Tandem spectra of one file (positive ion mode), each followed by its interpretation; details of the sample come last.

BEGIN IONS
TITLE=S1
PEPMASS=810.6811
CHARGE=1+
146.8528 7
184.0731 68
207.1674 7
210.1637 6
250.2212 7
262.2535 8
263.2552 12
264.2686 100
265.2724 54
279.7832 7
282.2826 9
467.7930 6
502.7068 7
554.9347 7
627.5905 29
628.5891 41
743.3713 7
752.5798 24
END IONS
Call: HexCer 18:1;O2/24:1, C48H91NO8, [M+H]+; hexosylceramide by its class-specific fragments. RT 1407 s.
Peak assignments: 262.2535 = C18H32N+ | 264.2686 = C18H34N+ | 627.5905 = C39H79O5+

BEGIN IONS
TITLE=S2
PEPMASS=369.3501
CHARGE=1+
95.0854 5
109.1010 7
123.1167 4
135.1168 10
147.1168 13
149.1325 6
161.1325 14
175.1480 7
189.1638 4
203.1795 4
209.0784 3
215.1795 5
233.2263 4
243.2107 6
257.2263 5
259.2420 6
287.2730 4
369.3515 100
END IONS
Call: The ion is C27H45+. (p = 1.00). RT 1571 s.
Peak assignments: 95.0854 = C7H11+ | 109.1010 = C8H13+ | 123.1167 = C9H15+ | 135.1168 = C10H15+ | 147.1168 = C11H15+ | 149.1325 = C11H17+ | 161.1325 = C12H17+ | 175.1480 = C13H19+ | 189.1638 = C14H21+ | 203.1795 = C15H23+ | 215.1795 = C16H23+ | 233.2263 = C17H29+ | 243.2107 = C18H27+ | 257.2263 = C19H29+ | 259.2420 = C19H31+ | 287.2730 = C21H35+ | 369.3515 = C27H45+ precursor

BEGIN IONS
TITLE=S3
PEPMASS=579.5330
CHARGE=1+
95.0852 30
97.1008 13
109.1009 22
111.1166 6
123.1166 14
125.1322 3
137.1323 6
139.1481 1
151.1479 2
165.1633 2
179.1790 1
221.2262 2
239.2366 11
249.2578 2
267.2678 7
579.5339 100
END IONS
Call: The ion is C37H71O4+. Class: Glycerolipids. (p = 1.00). RT 1454 s.
Peak assignments: 95.0852 = C7H11+ | 97.1008 = C7H13+ | 109.1009 = C8H13+ | 111.1166 = C8H15+ | 123.1166 = C9H15+ | 125.1322 = C9H17+ | 137.1323 = C10H17+ | 151.1479 = C11H19+ | 165.1633 = C12H21+ | 221.2262 = C16H29+ | 239.2366 = C16H31O+ | 249.2578 = C18H33+ | 267.2678 = C18H35O+ | 579.5339 = C37H71O4+ precursor

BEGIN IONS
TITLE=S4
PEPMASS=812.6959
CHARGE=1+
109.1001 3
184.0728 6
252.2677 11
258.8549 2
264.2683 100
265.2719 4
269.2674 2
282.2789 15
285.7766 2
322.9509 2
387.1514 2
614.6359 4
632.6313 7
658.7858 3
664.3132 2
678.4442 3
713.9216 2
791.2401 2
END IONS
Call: Head-group and chain ions give hexosylceramide: HexCer 18:1;O2/24:0, C48H93NO8, [M+H]+. RT 1462 s.
Peak assignments: 252.2677 = C17H34N+ | 264.2683 = C18H34N+ | 282.2789 = C18H36NO+ | 632.6313 = C42H82NO2+

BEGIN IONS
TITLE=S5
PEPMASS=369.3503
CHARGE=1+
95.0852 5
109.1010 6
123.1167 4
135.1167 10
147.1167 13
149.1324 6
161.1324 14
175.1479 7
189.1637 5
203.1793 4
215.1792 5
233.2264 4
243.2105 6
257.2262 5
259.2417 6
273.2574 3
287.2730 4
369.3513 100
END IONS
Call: The ion is C27H45+. (p = 1.00). RT 1541 s.
Peak assignments: 95.0852 = C7H11+ | 109.1010 = C8H13+ | 123.1167 = C9H15+ | 135.1167 = C10H15+ | 147.1167 = C11H15+ | 149.1324 = C11H17+ | 161.1324 = C12H17+ | 175.1479 = C13H19+ | 189.1637 = C14H21+ | 203.1793 = C15H23+ | 215.1792 = C16H23+ | 233.2264 = C17H29+ | 243.2105 = C18H27+ | 257.2262 = C19H29+ | 259.2417 = C19H31+ | 273.2574 = C20H33+ | 287.2730 = C21H35+ | 369.3513 = C27H45+ precursor

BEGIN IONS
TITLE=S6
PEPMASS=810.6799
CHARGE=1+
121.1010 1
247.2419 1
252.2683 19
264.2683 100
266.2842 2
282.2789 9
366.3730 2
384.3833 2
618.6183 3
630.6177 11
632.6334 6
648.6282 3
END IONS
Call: Fragments are those of a hexosylceramide. Mass fits HexCer 18:1;O2/24:1, C48H91NO8, as [M+H]+. RT 1449 s.
Peak assignments: 252.2683 = C17H34N+ | 264.2683 = C18H34N+ | 282.2789 = C18H36NO+ | 630.6177 = C42H80NO2+ | 632.6334 = C42H82NO2+

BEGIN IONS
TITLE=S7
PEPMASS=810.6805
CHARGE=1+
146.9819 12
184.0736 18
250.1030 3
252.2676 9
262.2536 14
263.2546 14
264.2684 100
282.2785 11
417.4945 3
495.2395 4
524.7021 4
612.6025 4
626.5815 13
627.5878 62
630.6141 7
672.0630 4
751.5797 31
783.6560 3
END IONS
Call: Lipid: HexCer 18:1;O2/24:1 (C48H91NO8, [M+H]+). RT 1408 s.
Peak assignments: 252.2676 = C17H34N+ | 262.2536 = C18H32N+ | 264.2684 = C18H34N+ | 282.2785 = C18H36NO+

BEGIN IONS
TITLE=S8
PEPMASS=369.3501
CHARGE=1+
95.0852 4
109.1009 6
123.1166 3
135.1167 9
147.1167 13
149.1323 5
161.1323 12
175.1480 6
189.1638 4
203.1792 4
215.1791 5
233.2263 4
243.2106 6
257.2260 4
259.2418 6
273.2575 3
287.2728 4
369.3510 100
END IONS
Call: The ion is C27H45+. (p = 1.00). RT 1625 s.
Peak assignments: 95.0852 = C7H11+ | 109.1009 = C8H13+ | 123.1166 = C9H15+ | 135.1167 = C10H15+ | 147.1167 = C11H15+ | 149.1323 = C11H17+ | 161.1323 = C12H17+ | 175.1480 = C13H19+ | 189.1638 = C14H21+ | 203.1792 = C15H23+ | 215.1791 = C16H23+ | 233.2263 = C17H29+ | 243.2106 = C18H27+ | 257.2260 = C19H29+ | 259.2418 = C19H31+ | 273.2575 = C20H33+ | 287.2728 = C21H35+ | 369.3510 = C27H45+ precursor

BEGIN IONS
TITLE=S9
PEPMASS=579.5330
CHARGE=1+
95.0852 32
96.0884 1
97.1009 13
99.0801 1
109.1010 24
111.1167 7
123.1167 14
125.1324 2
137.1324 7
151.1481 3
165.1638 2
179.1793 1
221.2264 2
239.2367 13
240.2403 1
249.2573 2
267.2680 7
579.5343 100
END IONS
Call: The ion is C37H71O4+. Class: Glycerolipids. (p = 1.00). RT 1445 s.
Peak assignments: 95.0852 = C7H11+ | 97.1009 = C7H13+ | 109.1010 = C8H13+ | 111.1167 = C8H15+ | 123.1167 = C9H15+ | 125.1324 = C9H17+ | 137.1324 = C10H17+ | 151.1481 = C11H19+ | 165.1638 = C12H21+ | 221.2264 = C16H29+ | 239.2367 = C16H31O+ | 249.2573 = C18H33+ | 267.2680 = C18H35O+ | 579.5343 = C37H71O4+ precursor

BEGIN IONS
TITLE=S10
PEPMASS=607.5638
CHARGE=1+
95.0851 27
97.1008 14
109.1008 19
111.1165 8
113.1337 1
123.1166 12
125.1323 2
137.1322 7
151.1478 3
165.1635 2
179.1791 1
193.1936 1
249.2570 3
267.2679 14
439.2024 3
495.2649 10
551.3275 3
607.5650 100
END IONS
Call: The ion is C39H75O4+. (p = 1.00). RT 1509 s.
Peak assignments: 95.0851 = C7H11+ | 97.1008 = C7H13+ | 109.1008 = C8H13+ | 111.1165 = C8H15+ | 123.1166 = C9H15+ | 125.1323 = C9H17+ | 137.1322 = C10H17+ | 151.1478 = C11H19+ | 165.1635 = C12H21+ | 249.2570 = C18H33+ | 267.2679 = C18H35O+ | 607.5650 = C39H75O4+ precursor

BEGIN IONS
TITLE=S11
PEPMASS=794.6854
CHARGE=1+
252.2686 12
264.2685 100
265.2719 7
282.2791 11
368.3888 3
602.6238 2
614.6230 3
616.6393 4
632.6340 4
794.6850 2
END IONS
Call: Likely formula C48H93NO8 ([M+H-H2O]+, ion C48H92NO7+). (p = 0.99). RT 1462 s.
Peak assignments: 252.2686 = C17H34N+ | 264.2685 = C18H34N+ | 282.2791 = C18H36NO+ | 616.6393 = C42H82NO+ | 794.6850 = C48H92NO7+ precursor

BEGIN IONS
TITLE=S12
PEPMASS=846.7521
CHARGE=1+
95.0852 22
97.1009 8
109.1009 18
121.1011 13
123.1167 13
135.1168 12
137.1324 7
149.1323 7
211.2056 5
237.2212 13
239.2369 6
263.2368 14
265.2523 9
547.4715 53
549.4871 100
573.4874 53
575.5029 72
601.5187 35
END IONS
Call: Lipid: TG 50:3 (C53H96O6, [M+NH4]+). RT 1628 s.
Peak assignments: 95.0852 = C7H11+ | 97.1009 = C7H13+ | 109.1009 = C8H13+ | 121.1011 = C9H13+ | 123.1167 = C9H15+ | 135.1168 = C10H15+ | 137.1324 = C10H17+ | 149.1323 = C11H17+ | 211.2056 = C14H27O+ | 237.2212 = C16H29O+ | 239.2369 = C16H31O+ | 263.2368 = C18H31O+ | 265.2523 = C18H33O+ | 547.4715 = C35H63O4+ | 549.4871 = C35H65O4+ | 573.4874 = C37H65O4+ | 575.5029 = C37H67O4+ | 601.5187 = C39H69O4+

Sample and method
Mass spectrometer: LTQ Velos ETD
Sample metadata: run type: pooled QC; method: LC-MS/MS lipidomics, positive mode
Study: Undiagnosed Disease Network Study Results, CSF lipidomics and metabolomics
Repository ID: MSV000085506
